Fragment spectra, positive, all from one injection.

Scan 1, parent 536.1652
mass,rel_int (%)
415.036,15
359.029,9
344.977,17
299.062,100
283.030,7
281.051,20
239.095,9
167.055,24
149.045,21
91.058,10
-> No annotation. It comes off at 538 s.

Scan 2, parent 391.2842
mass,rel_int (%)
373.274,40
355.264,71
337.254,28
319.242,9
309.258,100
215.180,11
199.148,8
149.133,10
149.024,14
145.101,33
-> [M+H]+, C24H38O4, CC(CCC(=O)O)C1CCC2C3CCC4CC(O)CCC4(C)C3CC(=O)C12C, 12-Ketolithocholic acid [level 2]. It comes off at 450 s.
Peaks: 373.274 = C24H37O3+ (H2O lost) | 355.264 = C24H35O2+ (2 H2O lost) | 337.254 = C24H33O+ (3 H2O lost) | 319.242 = C24H31+ (H8O4 lost) | 309.258 = C23H33+ (CH6O4 lost) | 215.180 = C16H23+ (C8H16O4 lost) | 199.148 = C15H19+ (C9H20O4 lost) | 149.133 = C11H17+ | 149.024 = C8H5O3+ | 145.101 = C11H13+

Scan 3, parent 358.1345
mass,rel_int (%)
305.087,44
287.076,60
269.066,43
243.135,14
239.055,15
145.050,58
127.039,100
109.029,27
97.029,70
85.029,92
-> C12H24NO11+; most likely C12H20O11 as [M+NH4]+. No structure assigned. It comes off at 58 s.
Peaks: 305.087 = C12H17O9+ (2 H2O + NH3 lost) | 287.076 = C12H15O8+ (H9NO3 lost) | 269.066 = C12H13O7+ (H11NO4 lost) | 239.055 = C11H11O6+ (CH13NO5 lost) | 145.050 = C6H9O4+ | 127.039 = C6H7O3+ | 109.029 = C6H5O2+ | 97.029 = C5H5O2+ | 85.029 = C4H5O2+

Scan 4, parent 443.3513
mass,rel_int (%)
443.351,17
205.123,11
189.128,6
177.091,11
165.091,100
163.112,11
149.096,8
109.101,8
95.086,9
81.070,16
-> The ion is C29H47O3+. Likely class: Prenol lipids. It comes off at 520 s.
Peaks: 443.351 = C29H47O3+ (precursor) | 205.123 = C13H17O2+ | 189.128 = C13H17O+ | 177.091 = C11H13O2+ | 165.091 = C10H13O2+ | 163.112 = C11H15O+ | 149.096 = C10H13O+ | 109.101 = C8H13+ | 95.086 = C7H11+ | 81.070 = C6H9+

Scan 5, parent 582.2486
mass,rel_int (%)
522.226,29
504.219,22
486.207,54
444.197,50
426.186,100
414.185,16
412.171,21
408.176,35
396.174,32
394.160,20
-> No confident match or formula. It comes off at 402 s.

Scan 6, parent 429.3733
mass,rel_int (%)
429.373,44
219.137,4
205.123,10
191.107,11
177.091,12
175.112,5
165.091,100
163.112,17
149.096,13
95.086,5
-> The ion is C29H49O2+. Likely class: Prenol lipids. It comes off at 521 s.
Peaks: 429.373 = C29H49O2+ (precursor) | 219.137 = C14H19O2+ | 205.123 = C13H17O2+ | 191.107 = C12H15O2+ | 177.091 = C11H13O2+ | 175.112 = C12H15O+ | 165.091 = C10H13O2+ | 163.112 = C11H15O+ | 149.096 = C10H13O+ | 95.086 = C7H11+

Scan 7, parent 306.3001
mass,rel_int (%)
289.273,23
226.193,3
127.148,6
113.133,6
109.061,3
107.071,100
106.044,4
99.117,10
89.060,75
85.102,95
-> C17H40NO3+; most likely C17H36O3 as [M+NH4]+. No structure assigned. Likely class: Organooxygen compounds. It comes off at 499 s.
Structure candidates for C17H36O3 [M+NH4]+, most likely first: 2-(2-tridecoxyethoxy)ethanol, CCCCCCCCCCCCCOCCOCCO 16% | 2-[2-(11-methyldodecoxy)ethoxy]ethanol, CC(C)CCCCCCCCCCOCCOCCO 8% | CCC(C)CCCCCCCCCOCCOCCO (in silico) 3% | other 73%
Peaks: 127.148 = C9H19+ (C8H21NO3 lost) | 113.133 = C8H17+ (C9H23NO3 lost) | 107.071 = C4H11O3+ (C13H29N lost) | 99.117 = C7H15+ | 85.102 = C6H13+

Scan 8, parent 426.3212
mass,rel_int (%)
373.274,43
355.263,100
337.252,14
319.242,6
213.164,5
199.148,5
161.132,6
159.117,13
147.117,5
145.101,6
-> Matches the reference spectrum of cholic acid. Formula C24H40O5, ion [M+NH4]+, structure C12C(O)CC3CC(O)CCC3(C)C1CC(O)C1(C)C(C(C)CCC(=O)O)CCC21. Compound class: Lipids and lipid-like molecules / Steroids and steroid derivatives. It comes off at 412 s.
Peaks: 373.274 = C24H37O3+ (2 H2O + NH3 lost) | 355.263 = C24H35O2+ (H9NO3 lost) | 337.252 = C24H33O+ (H11NO4 lost) | 213.164 = C16H21+ | 199.148 = C15H19+ | 161.132 = C12H17+ | 159.117 = C12H15+ | 147.117 = C11H15+ | 145.101 = C11H13+

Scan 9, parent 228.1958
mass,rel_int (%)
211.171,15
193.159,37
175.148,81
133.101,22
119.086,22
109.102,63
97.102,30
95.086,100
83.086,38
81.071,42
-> The ion is C13H26NO2+. Likely class: Fatty Acyls. It comes off at 416 s.
Peaks: 211.171 = C13H23O2+ (NH3 lost) | 193.159 = C13H21O+ (H2O + NH3 lost) | 175.148 = C13H19+ (2 H2O + NH3 lost) | 133.101 = C10H13+ (C3H13NO2 lost) | 119.086 = C9H11+ (C4H15NO2 lost) | 109.102 = C8H13+ (C5H13NO2 lost) | 97.102 = C7H13+ (C6H13NO2 lost) | 95.086 = C7H11+ (C6H15NO2 lost) | 83.086 = C6H11+ (C7H15NO2 lost) | 81.071 = C6H9+ (C7H17NO2 lost)

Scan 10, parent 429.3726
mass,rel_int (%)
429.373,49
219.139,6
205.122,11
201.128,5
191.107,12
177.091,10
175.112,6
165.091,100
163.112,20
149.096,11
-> The ion is C29H49O2+. Likely class: Prenol lipids. It comes off at 543 s.
Peaks: 429.373 = C29H49O2+ (precursor) | 219.139 = C14H19O2+ | 205.122 = C13H17O2+ | 201.128 = C14H17O+ | 191.107 = C12H15O2+ | 177.091 = C11H13O2+ | 175.112 = C12H15O+ | 165.091 = C10H13O2+ | 163.112 = C11H15O+ | 149.096 = C10H13O+

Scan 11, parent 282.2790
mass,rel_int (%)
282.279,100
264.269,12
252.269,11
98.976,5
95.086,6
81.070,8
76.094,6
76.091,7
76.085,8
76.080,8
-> The ion is C18H36NO+. It comes off at 425 s.
Peaks: 282.279 = C18H36NO+ (precursor) | 264.269 = C18H34N+ (H2O lost) | 252.269 = C17H34N+ (CH2O lost) | 95.086 = C7H11+ (C11H25NO lost) | 81.070 = C6H9+

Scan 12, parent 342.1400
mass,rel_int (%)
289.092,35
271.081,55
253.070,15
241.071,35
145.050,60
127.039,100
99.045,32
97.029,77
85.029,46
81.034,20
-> C12H24NO10+; most likely C12H20O10 as [M+NH4]+. No structure assigned. It comes off at 58 s.
Peaks: 289.092 = C12H17O8+ (2 H2O + NH3 lost) | 271.081 = C12H15O7+ (H9NO3 lost) | 241.071 = C11H13O6+ (CH11NO4 lost) | 145.050 = C6H9O4+ (C6H15NO6 lost) | 127.039 = C6H7O3+ | 99.045 = C5H7O2+ | 97.029 = C5H5O2+ | 85.029 = C4H5O2+ | 81.034 = C5H5O+

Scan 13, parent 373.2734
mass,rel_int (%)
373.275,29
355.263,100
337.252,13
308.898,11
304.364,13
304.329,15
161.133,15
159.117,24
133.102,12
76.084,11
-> The ion is C24H37O3+. Likely class: Steroids and steroid derivatives. It comes off at 412 s.
Peaks: 373.275 = C24H37O3+ (precursor) | 355.263 = C24H35O2+ (H2O lost) | 337.252 = C24H33O+ (2 H2O lost) | 161.133 = C12H17+ | 159.117 = C12H15+ | 133.102 = C10H13+

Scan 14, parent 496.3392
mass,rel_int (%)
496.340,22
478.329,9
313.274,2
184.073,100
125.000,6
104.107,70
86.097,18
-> Lipid: LPC 16:0 (C24H50NO7P, [M+H]+). It comes off at 459 s.
Peaks: 496.340 = C24H51NO7P+ (precursor) | 478.329 = C24H49NO6P+ (H2O lost) | 184.073 = C5H15NO4P+ | 125.000 = C2H6O4P+ | 104.107 = C5H14NO+ | 86.097 = C5H12N+

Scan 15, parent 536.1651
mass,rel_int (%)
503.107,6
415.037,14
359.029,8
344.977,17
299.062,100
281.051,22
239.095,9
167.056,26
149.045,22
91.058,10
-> No confident match or formula. It comes off at 533 s.

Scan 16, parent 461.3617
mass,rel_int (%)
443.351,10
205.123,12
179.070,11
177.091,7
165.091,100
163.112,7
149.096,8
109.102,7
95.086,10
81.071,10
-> The ion is C29H49O4+. It comes off at 512 s.
Peaks: 205.123 = C13H17O2+ | 179.070 = C10H11O3+ | 177.091 = C11H13O2+ | 165.091 = C10H13O2+ | 163.112 = C11H15O+ | 149.096 = C10H13O+ | 109.102 = C8H13+ | 95.086 = C7H11+ | 81.071 = C6H9+

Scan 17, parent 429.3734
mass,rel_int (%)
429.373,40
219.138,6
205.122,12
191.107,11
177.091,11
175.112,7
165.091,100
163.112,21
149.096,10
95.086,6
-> The ion is C29H49O2+. Likely class: Prenol lipids. It comes off at 532 s.
Peaks: 429.373 = C29H49O2+ (precursor) | 219.138 = C14H19O2+ | 205.122 = C13H17O2+ | 191.107 = C12H15O2+ | 177.091 = C11H13O2+ | 175.112 = C12H15O+ | 165.091 = C10H13O2+ | 163.112 = C11H15O+ | 149.096 = C10H13O+ | 95.086 = C7H11+

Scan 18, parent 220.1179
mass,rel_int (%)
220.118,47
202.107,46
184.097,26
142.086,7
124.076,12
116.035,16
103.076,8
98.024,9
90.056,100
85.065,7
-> Level 2: pantothenic acid | C9H17NO5 | [M+H]+ | CC(C)(CO)C(O)C(=O)NCCC(=O)O. It comes off at 138 s.
Peaks: 220.118 = C9H18NO5+ (precursor) | 202.107 = C9H16NO4+ (H2O lost) | 184.097 = C9H14NO3+ (2 H2O lost) | 142.086 = C7H12NO2+ (C2H6O3 lost) | 124.076 = C7H10NO+ (C2H8O4 lost) | 116.035 = C4H6NO3+ from *C(=O)NCCC(=O)O | 103.076 = C5H11O2+ from *C(O)C(C)(C)CO | 98.024 = C4H4NO2+ (C5H14O3 lost) | 90.056 = C3H8NO2+ (C6H10O3 lost) | 85.065 = C5H9O+ (C4H9NO4 lost)

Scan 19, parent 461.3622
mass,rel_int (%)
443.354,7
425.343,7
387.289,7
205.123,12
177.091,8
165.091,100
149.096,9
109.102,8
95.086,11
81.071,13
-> The ion is C29H49O4+. Likely class: Prenol lipids. It comes off at 523 s.
Peaks: 443.354 = C29H47O3+ (H2O lost) | 425.343 = C29H45O2+ (2 H2O lost) | 387.289 = C25H39O3+ (C4H10O lost) | 205.123 = C13H17O2+ | 177.091 = C11H13O2+ | 165.091 = C10H13O2+ | 149.096 = C10H13O+ | 109.102 = C8H13+ | 95.086 = C7H11+ | 81.071 = C6H9+

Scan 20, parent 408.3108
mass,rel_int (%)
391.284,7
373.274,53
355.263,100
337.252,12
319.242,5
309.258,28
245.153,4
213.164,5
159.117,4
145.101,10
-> [M+NH4]+ of C24H38O4. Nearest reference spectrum 12-Ketolithocholic acid, CC(CCC(=O)O)C1CCC2C3CCC4CC(O)CCC4(C)C3CC(=O)C12C; the fit is partial, so an isomer is as likely. Class: Lipids and lipid-like molecules / Steroids and steroid derivatives. It comes off at 451 s.
Peaks: 391.284 = C24H39O4+ (NH3 lost) | 373.274 = C24H37O3+ (H2O + NH3 lost) | 355.263 = C24H35O2+ (2 H2O + NH3 lost) | 337.252 = C24H33O+ (H9NO3 lost) | 309.258 = C23H33+ (CH9NO4 lost) | 213.164 = C16H21+ (C8H21NO4 lost) | 159.117 = C12H15+ | 145.101 = C11H13+

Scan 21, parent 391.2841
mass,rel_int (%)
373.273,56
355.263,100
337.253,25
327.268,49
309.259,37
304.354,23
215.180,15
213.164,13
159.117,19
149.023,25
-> C24H39O4+; most likely C24H38O4 as [M+H]+. No structure assigned. Likely class: Steroids and steroid derivatives. It comes off at 440 s.
Structure candidates for C24H38O4 [M+H]+, most likely first: 12-Ketolithocholic acid, CC(CCC(=O)O)C1CCC2C3CCC4CC(O)CCC4(C)C3CC(=O)C12C 15% | 3beta-Hydroxy-11-oxo-5beta-cholan-24-oic Acid, CC(CCC(=O)O)C1CCC2C3CCC4CC(O)CCC4(C)C3C(=O)CC12C 5% | 3a,7k-chenodeoxy-cholic-acid, CC(CCC(=O)O)C1CCC2C3C(=O)CC4CC(O)CCC4(C)C3CCC12C 4% | other 76%
Peaks: 373.273 = C24H37O3+ (H2O lost) | 355.263 = C24H35O2+ (2 H2O lost) | 337.253 = C24H33O+ (3 H2O lost) | 327.268 = C23H35O+ (CH2O2 + H2O lost) | 309.259 = C23H33+ (CH6O4 lost) | 215.180 = C16H23+ (C8H16O4 lost) | 213.164 = C16H21+ (C8H18O4 lost) | 159.117 = C12H15+ | 149.023 = C8H5O3+

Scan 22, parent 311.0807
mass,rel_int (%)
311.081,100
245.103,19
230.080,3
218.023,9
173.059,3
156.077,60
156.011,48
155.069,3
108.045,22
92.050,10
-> Neutral formula C12H14N4O4S ([M+H]+); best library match Sulfadimethoxine, SMILES COc1cc(NS(=O)(=O)c2ccc(N)cc2)nc(OC)n1. It comes off at 362 s.
Peaks: 311.081 = C12H15N4O4S+ (precursor) | 245.103 = C12H13N4O2+ (H2O2S lost) | 218.023 = C6H8N3O4S+ from *S(=O)(=O)Nc1cc(OC)nc(OC)n1 | 156.077 = C6H10N3O2+ from *Nc1cc(OC)nc(OC)n1 | 156.011 = C6H6NO2S+ from *S(=O)(=O)c1ccc(N)cc1 | 108.045 = C6H6NO+ | 92.050 = C6H6N+ from *c1ccc(N)cc1

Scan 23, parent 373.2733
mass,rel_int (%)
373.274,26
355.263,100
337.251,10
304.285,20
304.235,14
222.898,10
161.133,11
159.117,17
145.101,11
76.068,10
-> The ion is C24H37O3+. Possibly formed in the source. It comes off at 393 s.
Peaks: 373.274 = C24H37O3+ (precursor) | 355.263 = C24H35O2+ (H2O lost) | 161.133 = C12H17+ | 159.117 = C12H15+ | 145.101 = C11H13+

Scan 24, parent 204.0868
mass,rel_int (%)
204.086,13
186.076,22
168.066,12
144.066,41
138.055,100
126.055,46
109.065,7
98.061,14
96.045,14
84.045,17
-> The ion is C8H14NO5+. Likely class: Organooxygen compounds. It comes off at 65 s.
Peaks: 204.086 = C8H14NO5+ (precursor) | 186.076 = C8H12NO4+ (H2O lost) | 168.066 = C8H10NO3+ (2 H2O lost) | 144.066 = C6H10NO3+ (C2H4O2 lost) | 138.055 = C7H8NO2+ (CH6O3 lost) | 126.055 = C6H8NO2+ (C2H6O3 lost) | 109.065 = C7H9O+ (CH5NO4 lost) | 98.061 = C5H8NO+ (C3H6O4 lost) | 96.045 = C5H6NO+ (C3H8O4 lost) | 84.045 = C4H6NO+ (C4H8O4 lost)

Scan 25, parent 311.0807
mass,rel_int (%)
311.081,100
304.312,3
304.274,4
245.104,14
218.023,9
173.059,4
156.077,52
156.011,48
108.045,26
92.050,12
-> [M+H]+ of Sulfadimethoxine (C12H14N4O4S); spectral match. COc1cc(NS(=O)(=O)c2ccc(N)cc2)nc(OC)n1 Ambiguous: Sulfadoxine (COc1ncnc(NS(=O)(=O)c2ccc(N)cc2)c1OC) fits too. It comes off at 380 s.
Peaks: 311.081 = C12H15N4O4S+ (precursor) | 245.104 = C12H13N4O2+ (H2O2S lost) | 218.023 = C6H8N3O4S+ (C6H7N lost) | 156.077 = C6H10N3O2+ (C6H5NO2S lost) | 156.011 = C6H6NO2S+ (C6H9N3O2 lost) | 108.045 = C6H6NO+ | 92.050 = C6H6N+

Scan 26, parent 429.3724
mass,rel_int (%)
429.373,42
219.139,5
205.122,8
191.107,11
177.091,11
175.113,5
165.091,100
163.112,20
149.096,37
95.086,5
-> The ion is C29H49O2+. Likely class: Prenol lipids. It comes off at 496 s.
Peaks: 429.373 = C29H49O2+ (precursor) | 219.139 = C14H19O2+ | 205.122 = C13H17O2+ | 191.107 = C12H15O2+ | 177.091 = C11H13O2+ | 175.113 = C12H15O+ | 165.091 = C10H13O2+ | 163.112 = C11H15O+ | 149.096 = C10H13O+ | 95.086 = C7H11+

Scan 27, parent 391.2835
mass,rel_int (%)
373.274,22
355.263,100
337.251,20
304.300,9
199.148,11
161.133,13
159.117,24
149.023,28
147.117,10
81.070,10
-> The ion is C24H39O4+. Likely class: Steroids and steroid derivatives. It comes off at 401 s.
Peaks: 373.274 = C24H37O3+ (H2O lost) | 355.263 = C24H35O2+ (2 H2O lost) | 199.148 = C15H19+ (C9H20O4 lost) | 161.133 = C12H17+ | 159.117 = C12H15+ | 149.023 = C8H5O3+ | 147.117 = C11H15+ | 81.070 = C6H9+

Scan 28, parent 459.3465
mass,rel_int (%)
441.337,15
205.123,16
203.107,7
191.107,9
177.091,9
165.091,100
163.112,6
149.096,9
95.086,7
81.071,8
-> The ion is C29H47O4+. It comes off at 547 s.
Peaks: 441.337 = C29H45O3+ (H2O lost) | 205.123 = C13H17O2+ | 203.107 = C13H15O2+ | 191.107 = C12H15O2+ | 177.091 = C11H13O2+ | 165.091 = C10H13O2+ | 163.112 = C11H15O+ | 149.096 = C10H13O+ | 95.086 = C7H11+ | 81.071 = C6H9+

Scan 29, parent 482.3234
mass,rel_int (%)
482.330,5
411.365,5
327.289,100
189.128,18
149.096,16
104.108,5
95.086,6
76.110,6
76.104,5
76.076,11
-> C23H49NO7P+; most likely C23H48NO7P as [M+H]+. No structure assigned. It comes off at 470 s.
Structure candidates for C23H48NO7P [M+H]+, most likely first: CCCCCCCCCCCCCCCCC(=O)OCC(O)COP(=O)(O)OCCNC (in silico) 17% | other 83%
Peaks: 482.330 = C23H49NO7P+ (precursor) | 327.289 = C20H39O3+ (C3H10NO4P lost) | 189.128 = C13H17O+ | 149.096 = C10H13O+ | 104.108 = C5H14NO+ | 95.086 = C7H11+ | 76.076 = C3H10NO+

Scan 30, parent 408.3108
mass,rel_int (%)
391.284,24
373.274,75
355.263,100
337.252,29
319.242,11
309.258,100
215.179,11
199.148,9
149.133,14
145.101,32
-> C24H38O4, [M+NH4]+: 12-Ketolithocholic acid or an isomer (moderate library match). CC(CCC(=O)O)C1CCC2C3CCC4CC(O)CCC4(C)C3CC(=O)C12C. (Lipids and lipid-like molecules / Steroids and steroid derivatives). It comes off at 445 s.
Peaks: 391.284 = C24H39O4+ (NH3 lost) | 373.274 = C24H37O3+ (H2O + NH3 lost) | 355.263 = C24H35O2+ (2 H2O + NH3 lost) | 337.252 = C24H33O+ (H9NO3 lost) | 309.258 = C23H33+ (CH9NO4 lost) | 215.179 = C16H23+ (C8H19NO4 lost) | 199.148 = C15H19+ | 149.133 = C11H17+ | 145.101 = C11H13+

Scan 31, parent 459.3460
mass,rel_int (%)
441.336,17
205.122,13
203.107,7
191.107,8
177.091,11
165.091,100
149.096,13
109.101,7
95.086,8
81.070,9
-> The ion is C29H47O4+. Likely class: Prenol lipids. It comes off at 534 s.
Peaks: 441.336 = C29H45O3+ (H2O lost) | 205.122 = C13H17O2+ | 203.107 = C13H15O2+ | 191.107 = C12H15O2+ | 177.091 = C11H13O2+ | 165.091 = C10H13O2+ | 149.096 = C10H13O+ | 109.101 = C8H13+ | 95.086 = C7H11+ | 81.070 = C6H9+

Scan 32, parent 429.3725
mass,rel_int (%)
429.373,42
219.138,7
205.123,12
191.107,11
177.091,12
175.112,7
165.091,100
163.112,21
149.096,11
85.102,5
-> The ion is C29H49O2+. Likely class: Prenol lipids. It comes off at 538 s.
Peaks: 429.373 = C29H49O2+ (precursor) | 219.138 = C14H19O2+ | 205.123 = C13H17O2+ | 191.107 = C12H15O2+ | 177.091 = C11H13O2+ | 175.112 = C12H15O+ | 165.091 = C10H13O2+ | 163.112 = C11H15O+ | 149.096 = C10H13O+ | 85.102 = C6H13+

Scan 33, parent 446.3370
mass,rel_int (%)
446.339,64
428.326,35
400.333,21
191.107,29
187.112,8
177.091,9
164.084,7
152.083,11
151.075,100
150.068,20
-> Formula only (level 4): C26H43N3O3, [M+H]+. It comes off at 523 s.
Peaks: 446.339 = C26H44N3O3+ (precursor) | 428.326 = C26H42N3O2+ (H2O lost) | 400.333 = C25H42N3O+ (CH2O2 lost) | 191.107 = C12H15O2+ | 187.112 = C13H15O+ | 177.091 = C11H13O2+ | 151.075 = C9H11O2+ | 150.068 = C9H10O2+•

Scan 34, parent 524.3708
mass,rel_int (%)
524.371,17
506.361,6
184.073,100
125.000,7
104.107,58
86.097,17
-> Level 3: LPC 18:0 | C26H54NO7P | [M+H]+. The spectrum gives chain length, not branching or attachment site. It comes off at 481 s.
Peaks: 524.371 = C26H55NO7P+ (precursor) | 506.361 = C26H53NO6P+ (H2O lost) | 184.073 = C5H15NO4P+ | 125.000 = C2H6O4P+ | 104.107 = C5H14NO+ | 86.097 = C5H12N+

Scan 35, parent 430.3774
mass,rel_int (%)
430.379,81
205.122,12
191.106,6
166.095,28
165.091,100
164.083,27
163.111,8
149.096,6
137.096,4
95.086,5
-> Unassigned. It comes off at 528 s.

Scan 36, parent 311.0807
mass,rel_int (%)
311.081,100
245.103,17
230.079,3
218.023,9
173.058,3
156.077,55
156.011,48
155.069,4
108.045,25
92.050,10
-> Sulfadimethoxine, C12H14N4O4S, [M+H]+, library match (level 2). SMILES COc1cc(NS(=O)(=O)c2ccc(N)cc2)nc(OC)n1. Compound class: Benzene and substituted derivatives. It comes off at 375 s.
Peaks: 311.081 = C12H15N4O4S+ (precursor) | 245.103 = C12H13N4O2+ (H2O2S lost) | 218.023 = C6H8N3O4S+ from *S(=O)(=O)Nc1cc(OC)nc(OC)n1 | 156.077 = C6H10N3O2+ from *Nc1cc(OC)nc(OC)n1 | 156.011 = C6H6NO2S+ from *S(=O)(=O)c1ccc(N)cc1 | 108.045 = C6H6NO+ | 92.050 = C6H6N+ from *c1ccc(N)cc1

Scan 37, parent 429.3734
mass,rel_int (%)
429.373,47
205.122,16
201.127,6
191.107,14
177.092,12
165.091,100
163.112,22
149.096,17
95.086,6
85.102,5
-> The ion is C29H49O2+. Likely class: Prenol lipids. It comes off at 516 s.
Structure candidates, most likely first: Cc1c(C)c2c(c(C)c1O)C=CC(C)(CCCC(C)CCCC(C)CCCC(C)C)O2 as [M+H]+ 12% | Tocopherylquinone, CC1=C(C)C(=O)C(CCC(C)(O)CCCC(C)CCCC(C)CCCC(C)C)=C(C)C1=O as [M+H-H2O]+ 9% | Cc1c(C)c2c(c(C)c1O)CCC(C)(CCCC(C)CCCC(C)CCCC(C)(C)O)O2 as [M+H-H2O]+ 4% | 13-hydroxy-alpha-tocopherol, Cc1c(C)c2c(c(C)c1O)CCC(C)(CCCC(C)CCCC(C)CCCC(C)CO)O2 as [M+H-H2O]+ 3% | other 72%
Peaks: 429.373 = C29H49O2+ (precursor) | 201.127 = C14H17O+ | 191.107 = C12H15O2+ | 177.092 = C11H13O2+ | 165.091 = C10H13O2+ | 163.112 = C11H15O+ | 149.096 = C10H13O+ | 95.086 = C7H11+ | 85.102 = C6H13+

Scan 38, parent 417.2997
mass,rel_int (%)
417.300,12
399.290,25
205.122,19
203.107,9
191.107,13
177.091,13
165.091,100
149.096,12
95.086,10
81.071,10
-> The ion is C26H41O4+. Likely class: Prenol lipids. It comes off at 508 s.
Peaks: 417.300 = C26H41O4+ (precursor) | 399.290 = C26H39O3+ (H2O lost) | 205.122 = C13H17O2+ | 203.107 = C13H15O2+ | 191.107 = C12H15O2+ | 177.091 = C11H13O2+ | 165.091 = C10H13O2+ | 149.096 = C10H13O+ | 95.086 = C7H11+ | 81.071 = C6H9+

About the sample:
Species: Mus musculus
Instrument: Q Exactive
Method: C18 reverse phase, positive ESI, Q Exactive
Health: healthy
Extract: methanol-water (4:1)
Material: feces
Data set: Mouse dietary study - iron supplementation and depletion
Tags: Dietary study, iron, metals
Accession: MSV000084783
